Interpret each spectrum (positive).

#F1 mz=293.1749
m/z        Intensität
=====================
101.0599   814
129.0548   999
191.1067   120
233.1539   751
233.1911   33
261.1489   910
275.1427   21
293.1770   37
C17H25O4+; most likely C17H24O4 as [M+H]+. No structure assigned. Retention time: 632 s.
Assigned peaks: 101.0599 = C5H9O2+ | 129.0548 = C6H9O3+ | 191.1067 = C12H15O2+ | 233.1539 = C15H21O2+ (loss of C2H4O2) | 261.1489 = C16H21O3+ (loss of CH4O) | 293.1770 = C17H25O4+ precursor
Chance of each structure for C17H24O4 [M+H]+: COC(=O)CCCC(=O)c1cc(C(C)C)c(OC)cc1C: 0.11 | methyl 5-(4-ethoxy-2,3,6-trimethylphenyl)-5-oxopentanoate, CCOc1cc(C)c(C(=O)CCCC(=O)OC)c(C)c1C: 0.06 | none of these: 0.83

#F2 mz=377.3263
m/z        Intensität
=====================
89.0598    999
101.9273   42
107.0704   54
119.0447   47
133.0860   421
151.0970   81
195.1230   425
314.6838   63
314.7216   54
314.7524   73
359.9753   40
C21H45O5+; most likely C21H44O5 as [M+H]+. No structure assigned. Likely class: Organooxygen compounds. Retention time: 657 s.
Assigned peaks: 107.0704 = C4H11O3+ | 151.0970 = C6H15O4+ | 195.1230 = C8H19O5+
Chance of each structure for C21H44O5 [M+H]+: 2-[2-[2-(2-tridecoxyethoxy)ethoxy]ethoxy]ethanol, CCCCCCCCCCCCCOCCOCCOCCOCCO: 0.46 | 2-[2-[2-[2-(11-methyldodecoxy)ethoxy]ethoxy]ethoxy]ethanol, CC(C)CCCCCCCCCCOCCOCCOCCOCCO: 0.03 | none of these: 0.51

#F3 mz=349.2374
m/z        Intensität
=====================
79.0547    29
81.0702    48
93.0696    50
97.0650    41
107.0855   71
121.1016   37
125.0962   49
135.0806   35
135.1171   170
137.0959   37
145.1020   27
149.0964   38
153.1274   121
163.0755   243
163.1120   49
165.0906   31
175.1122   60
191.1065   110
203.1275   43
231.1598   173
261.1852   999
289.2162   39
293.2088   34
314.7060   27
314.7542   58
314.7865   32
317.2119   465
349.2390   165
C21H33O4+; most likely C21H32O4 as [M+H]+. No structure assigned. Retention time: 654 s.
Assigned peaks: 81.0702 = C6H9+ | 93.0696 = C7H9+ | 97.0650 = C6H9O+ | 107.0855 = C8H11+ | 125.0962 = C8H13O+ | 135.1171 = C10H15+ | 153.1274 = C10H17O+ | 163.0755 = C10H11O2+ | 163.1120 = C11H15O+ | 175.1122 = C12H15O+ | 191.1065 = C12H15O2+ | 203.1275 = C10H19O4+ | 231.1598 = C12H23O4+ | 261.1852 = C17H25O2+ (loss of C4H8O2) | 317.2119 = C20H29O3+ (loss of CH4O) | 349.2390 = C21H33O4+ precursor

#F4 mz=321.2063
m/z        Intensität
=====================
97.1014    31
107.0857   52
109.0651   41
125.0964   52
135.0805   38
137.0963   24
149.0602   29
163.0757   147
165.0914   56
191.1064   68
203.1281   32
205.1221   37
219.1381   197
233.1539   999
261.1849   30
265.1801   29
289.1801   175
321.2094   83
The ion is C19H29O4+. Retention time: 634 s.
Assigned peaks: 107.0857 = C8H11+ | 109.0651 = C7H9O+ | 125.0964 = C8H13O+ | 163.0757 = C10H11O2+ | 165.0914 = C10H13O2+ | 191.1064 = C12H15O2+ | 219.1381 = C14H19O2+ | 233.1539 = C15H21O2+ (loss of C4H8O2) | 289.1801 = C18H25O3+ (loss of CH4O) | 321.2094 = C19H29O4+ precursor

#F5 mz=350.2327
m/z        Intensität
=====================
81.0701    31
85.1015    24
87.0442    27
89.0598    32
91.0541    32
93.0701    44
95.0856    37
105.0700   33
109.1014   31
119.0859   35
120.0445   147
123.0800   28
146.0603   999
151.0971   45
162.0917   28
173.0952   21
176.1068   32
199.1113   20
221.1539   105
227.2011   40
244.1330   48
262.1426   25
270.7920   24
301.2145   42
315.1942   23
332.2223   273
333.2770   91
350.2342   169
The ion is C20H32NO4+. Retention time: 637 s.
Assigned peaks: 93.0701 = C7H9+ | 120.0445 = C7H6NO+ | 146.0603 = C9H8NO+ | 151.0971 = C6H15O4+ | 221.1539 = C14H21O2+ | 227.2011 = C14H27O2+ | 332.2223 = C20H30NO3+ (loss of H2O) | 350.2342 = C20H32NO4+ precursor

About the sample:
Source given for the study: Ocean Environmental Samples
Mass spectrometer: Q Exactive
Study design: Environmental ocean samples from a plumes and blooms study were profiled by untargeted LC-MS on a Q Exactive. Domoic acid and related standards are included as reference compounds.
This injection: method: Q Exactive LC-MS
Title: 220420 PlumesBlooms EnvMetabOrbi
